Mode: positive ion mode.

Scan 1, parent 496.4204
496.4204: 10000 <precursor>
479.3947: 5762 <C26H55O7+ loss of NH3>
283.1761: 898 <C12H27O7+>
133.0864: 596
89.0595: 438
184.0733: 326
177.1145: 311
285.2815: 209
455.3082: 202
329.3089: 134
494.8607: 115
195.1209: 103
391.3425: 102
436.2706: 100
478.3428: 90
221.1376: 89
435.3597: 86
393.3019: 82
Likely formula C26H54O7 ([M+NH4]+, ion C26H58NO7+). Class: Organooxygen compounds. Eluted at 2.6 min.
Possible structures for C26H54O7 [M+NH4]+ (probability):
  3,6,9,12,15,18-Hexaoxadotriacontan-1-ol, CCCCCCCCCCCCCCOCCOCCOCCOCCOCCOCCO, p=0.30
  CCCCCCCCCCCCC(C)OCCOCCOCCOCCOCCOCCO (in silico), p=0.07
  not listed, p=0.63

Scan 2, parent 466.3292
466.3305: 10000 <precursor>
294.3157: 2515 <C20H40N+>
448.3191: 1222 <C23H47NO5P+ loss of H2O>
312.3267: 1219 <C20H42NO+>
392.2934: 275 <C20H43NO4P+ loss of C3H6O2>
449.3830: 170
425.3035: 168 <C21H46O6P+ loss of C2H3N>
423.2858: 139 <C21H44O6P+ loss of C2H5N>
155.0094: 74
239.1483: 53
Likely formula C23H48NO6P ([M+H]+, ion C23H49NO6P+). Class: Glycerophospholipids. Eluted at 2.9 min.

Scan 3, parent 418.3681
383.3306: 10000 <C27H43O+ loss of H2O + NH3>
418.3664: 3818 <precursor>
365.3216: 2349 <C27H41+ loss of 2 H2O + NH3>
401.3412: 1560 <C27H45O2+ loss of NH3>
400.3569: 569 <C27H46NO+ loss of H2O>
161.1315: 554 <C12H17+>
255.2102: 551
355.3396: 531
271.2047: 506
147.1170: 384
133.0994: 370
159.1156: 339
253.1944: 327
149.1317: 319
135.1156: 309
213.1635: 289
215.1791: 252
273.2222: 232
The ion is C27H48NO2+. Class: Steroids and steroid derivatives. Eluted at 2.6 min.

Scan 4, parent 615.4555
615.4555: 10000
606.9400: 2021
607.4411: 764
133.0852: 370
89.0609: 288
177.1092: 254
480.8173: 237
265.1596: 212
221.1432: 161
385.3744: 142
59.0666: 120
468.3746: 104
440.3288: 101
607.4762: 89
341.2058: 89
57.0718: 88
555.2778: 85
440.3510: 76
Not annotated. Eluted at 3.5 min.

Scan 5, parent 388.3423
371.3160: 10000 <C22H43O4+ loss of NH3>
129.0546: 6069 <C6H9O3+>
259.1908: 2520 <C14H27O4+>
111.0443: 1921 <C6H7O2+>
241.1803: 1808
147.0645: 1801 <C6H11O4+>
388.3401: 1466 <precursor>
101.0602: 1142 <C5H9O2+>
71.0867: 349
83.0504: 290
57.0724: 226
55.0571: 144
The ion is C22H46NO4+. Class: Fatty Acyls. Eluted at 3.4 min.

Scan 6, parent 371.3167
371.3160: 10000 <precursor>
129.0541: 8965 <C6H9O3+>
111.0439: 3047 <C6H7O2+>
259.1900: 2646 <C14H27O4+>
241.1811: 2238 <C14H25O3+>
147.0641: 2146 <C6H11O4+>
101.0599: 2106 <C5H9O2+>
59.0629: 801
83.0490: 574 <C5H7O+>
71.0864: 489 <C5H11+>
57.0733: 374
55.0562: 241
88.1105: 127
113.1320: 106
353.3142: 104
The ion is C22H43O4+. Eluted at 3.3 min.

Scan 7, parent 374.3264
357.2987: 10000 <C21H41O4+ loss of NH3>
339.2884: 9448 <C21H39O3+ loss of H2O + NH3>
265.2516: 5581 <C18H33O+>
374.3273: 3308 <precursor>
247.2418: 2551 <C18H31+>
283.2631: 834 <C18H35O2+ loss of C3H9NO2>
135.1160: 814 <C10H15+>
121.1011: 642 <C9H13+>
149.1315: 406 <C11H17+>
95.0846: 389
83.0857: 317
81.0700: 308
109.1013: 308
69.0712: 295
123.1173: 253
97.1018: 229
165.1640: 220
67.0559: 204
Lipid MG 18:1 (C21H40O4, [M+NH4]+); chains and positions are not fixed. Eluted at 2.8 min.

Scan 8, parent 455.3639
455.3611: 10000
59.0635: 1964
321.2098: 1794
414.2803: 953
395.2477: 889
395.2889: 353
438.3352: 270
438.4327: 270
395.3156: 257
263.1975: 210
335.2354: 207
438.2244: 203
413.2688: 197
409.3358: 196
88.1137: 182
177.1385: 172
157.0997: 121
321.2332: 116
Unknown. Eluted at 2.8 min.

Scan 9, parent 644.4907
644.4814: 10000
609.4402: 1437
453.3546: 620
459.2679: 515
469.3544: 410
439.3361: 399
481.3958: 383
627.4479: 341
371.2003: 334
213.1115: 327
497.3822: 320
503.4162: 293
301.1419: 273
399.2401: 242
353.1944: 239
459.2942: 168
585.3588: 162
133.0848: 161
No confident match or formula. Eluted at 3.1 min.

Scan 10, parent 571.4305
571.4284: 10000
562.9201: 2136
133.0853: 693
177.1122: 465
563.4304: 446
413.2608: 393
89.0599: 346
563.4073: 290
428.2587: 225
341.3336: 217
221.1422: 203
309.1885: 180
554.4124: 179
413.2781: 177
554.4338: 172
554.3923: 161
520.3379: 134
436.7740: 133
Unassigned. Eluted at 3.6 min.

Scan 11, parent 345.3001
327.2887: 10000 <C20H39O3+ loss of H2O>
345.3013: 3594 <precursor>
253.2516: 1985 <C17H33O+ loss of C3H8O3>
328.0818: 803
285.1663: 609
271.2620: 508 <C17H35O2+ loss of C3H6O2>
57.0722: 403
95.0857: 379
71.0863: 331
109.1007: 262
85.1019: 258
81.0707: 231
123.1161: 205
83.0858: 173
235.2415: 163
137.1329: 160
97.1013: 150
67.0557: 103
The ion is C20H41O4+. Class: Glycerolipids. Eluted at 3.1 min.

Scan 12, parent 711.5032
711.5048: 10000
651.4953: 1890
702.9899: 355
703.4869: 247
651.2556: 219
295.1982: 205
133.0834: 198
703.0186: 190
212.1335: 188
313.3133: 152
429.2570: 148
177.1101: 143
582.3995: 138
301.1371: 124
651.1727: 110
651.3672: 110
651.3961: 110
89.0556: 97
Not annotated. Eluted at 2.6 min.

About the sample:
Organism or sample type: Mus musculus
Sample: material: macrophages; method: QTOF positive mode; genotype: wild type; treatment: BSA (control)
Project: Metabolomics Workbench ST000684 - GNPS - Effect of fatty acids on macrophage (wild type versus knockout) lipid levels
